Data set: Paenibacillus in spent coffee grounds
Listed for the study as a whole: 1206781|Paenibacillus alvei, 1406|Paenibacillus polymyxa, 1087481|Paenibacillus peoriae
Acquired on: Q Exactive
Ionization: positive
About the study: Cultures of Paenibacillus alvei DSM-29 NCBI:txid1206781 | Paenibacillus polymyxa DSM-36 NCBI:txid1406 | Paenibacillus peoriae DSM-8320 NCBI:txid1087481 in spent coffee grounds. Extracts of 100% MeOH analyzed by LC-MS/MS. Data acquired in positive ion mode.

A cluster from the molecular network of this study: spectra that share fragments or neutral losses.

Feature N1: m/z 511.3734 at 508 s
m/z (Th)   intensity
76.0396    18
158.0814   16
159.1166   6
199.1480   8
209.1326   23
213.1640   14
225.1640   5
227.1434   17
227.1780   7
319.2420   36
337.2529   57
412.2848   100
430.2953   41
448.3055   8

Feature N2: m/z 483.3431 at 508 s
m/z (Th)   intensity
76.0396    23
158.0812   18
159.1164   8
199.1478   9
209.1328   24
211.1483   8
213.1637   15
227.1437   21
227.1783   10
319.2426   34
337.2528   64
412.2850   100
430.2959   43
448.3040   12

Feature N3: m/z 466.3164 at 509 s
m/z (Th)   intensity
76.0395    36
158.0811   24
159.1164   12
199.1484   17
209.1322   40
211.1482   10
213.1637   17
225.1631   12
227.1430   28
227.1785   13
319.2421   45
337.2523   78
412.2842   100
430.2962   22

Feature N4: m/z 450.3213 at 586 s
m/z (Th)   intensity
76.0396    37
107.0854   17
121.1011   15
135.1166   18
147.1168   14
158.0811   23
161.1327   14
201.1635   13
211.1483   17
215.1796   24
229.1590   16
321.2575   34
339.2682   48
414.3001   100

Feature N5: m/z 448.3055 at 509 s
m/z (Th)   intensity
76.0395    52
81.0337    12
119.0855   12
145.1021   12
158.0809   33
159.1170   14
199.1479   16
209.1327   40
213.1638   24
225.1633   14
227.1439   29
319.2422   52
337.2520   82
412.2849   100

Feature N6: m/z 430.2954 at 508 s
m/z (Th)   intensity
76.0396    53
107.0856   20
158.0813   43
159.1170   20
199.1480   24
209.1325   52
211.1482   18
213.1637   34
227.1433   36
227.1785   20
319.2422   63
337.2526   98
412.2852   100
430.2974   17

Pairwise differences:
N6 to N5: +18.0101, +H2O
N5 to N3: +18.0109, +H2O
N5 to N4: +2.0157, +H2
N5 to N1: +63.0679, +C2H9NO
N5 to N2: +35.0376, +H5NO

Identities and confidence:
N5: Neutral formula C26H43NO6 ([M+H-H2O]+); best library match glycocholic acid, SMILES CC(CCC(O)=NCC(=O)O)C1CCC2C3C(O)CC4CC(O)CCC4(C)C3CC(O)C12C. Belongs to Steroids and steroid derivatives.
N6: Ion formula C26H40NO4+; adduct and structure open. Class: Steroids and steroid derivatives. Co-elutes with N2, which gives this ion as a fragment: possibly formed in the source.
N3: [M+H]+ of glycocholic acid (C26H43NO6); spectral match. CC(CCC(O)=NCC(=O)O)C1CCC2C3C(O)CC4CC(O)CCC4(C)C3CC(O)C12C. Class: Steroids and steroid derivatives.
N4: Glycoursodeoxycholic acid, C26H43NO5, [M+H]+, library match (level 2). SMILES CC(CCC(=O)NCC(=O)O)C1CCC2C3C(O)CC4CC(O)CCC4(C)C3CCC12C The isomer glycodeoxycholic acid (CC(CCC(=O)NCC(=O)O)C1CCC2C3CCC4CC(O)CCC4(C)C3CC(O)C12C) fits about as well. (Lipids and lipid-like molecules > Steroids and steroid derivatives)
N1: Ion C28H51N2O6+, likely [M+NH4]+ of C28H47NO6; structure open. Class: Steroids and steroid derivatives.
N2: C26H43NO6, [M+NH4]+: glycocholic acid or an isomer (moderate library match). CC(CCC(O)=NCC(=O)O)C1CCC2C3C(O)CC4CC(O)CCC4(C)C3CC(O)C12C. Compound class: Lipids and lipid-like molecules > Steroids and steroid derivatives.
